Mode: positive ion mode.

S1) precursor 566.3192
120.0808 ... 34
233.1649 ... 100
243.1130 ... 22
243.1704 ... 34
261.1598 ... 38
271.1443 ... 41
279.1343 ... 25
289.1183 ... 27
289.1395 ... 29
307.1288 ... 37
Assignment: Likely formula C27H40N4O8 ([M+NH4]+, ion C27H44N5O8+). (p = 0.99). Elutes at 235 s.
Fragment ions: 233.1649: C14H21N2O+; 243.1130: C14H15N2O2+; 243.1704: C12H23N2O3+; 261.1598: C15H21N2O2+; 271.1443: C16H19N2O2+; 279.1343: C14H19N2O4+; 289.1183: C15H17N2O4+; 289.1395: C12H21N2O6+; 307.1288: C15H19N2O5+

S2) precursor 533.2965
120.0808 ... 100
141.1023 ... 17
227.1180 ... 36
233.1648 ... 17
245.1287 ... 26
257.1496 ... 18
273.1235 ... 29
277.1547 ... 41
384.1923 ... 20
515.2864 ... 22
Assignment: Likely formula C27H40N4O7 ([M+H]+, ion C27H41N4O7+). (p = 0.97). Elutes at 235 s.
Fragment ions: 141.1023: C7H13N2O+; 227.1180: C14H15N2O+; 233.1648: C14H21N2O+; 245.1287: C14H17N2O2+; 257.1496: C12H21N2O4+; 273.1235: C15H17N2O3+; 277.1547: C15H21N2O3+; 384.1923: C21H26N3O4+ (loss of C6H15NO3); 515.2864: C27H39N4O6+ (loss of H2O)

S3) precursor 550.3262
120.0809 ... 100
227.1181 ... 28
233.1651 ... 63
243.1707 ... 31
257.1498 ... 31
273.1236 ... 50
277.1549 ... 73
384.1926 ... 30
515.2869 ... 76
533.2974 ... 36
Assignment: Likely formula C27H40N4O7 ([M+NH4]+, ion C27H44N5O7+). Likely class: Carboxylic acids and derivatives. (p = 0.99). Elutes at 237 s.
Fragment ions: 227.1181: C14H15N2O+; 233.1651: C14H21N2O+; 243.1707: C12H23N2O3+; 257.1498: C12H21N2O4+; 273.1236: C15H17N2O3+; 277.1549: C15H21N2O3+; 384.1926: C23H28O5+•; 515.2869: C27H39N4O6+ (loss of H2O + NH3); 533.2974: C27H41N4O7+ (loss of NH3)

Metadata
Organism: Streptomyces sp.
Instrument: Q Exactive
Method: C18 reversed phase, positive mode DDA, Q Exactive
Medium: ISP-2 agar
Material: culture extract
Extract: methanol
Time: 14 days
Study: 100 actinobacteria strains in ISP-2 media
Accession: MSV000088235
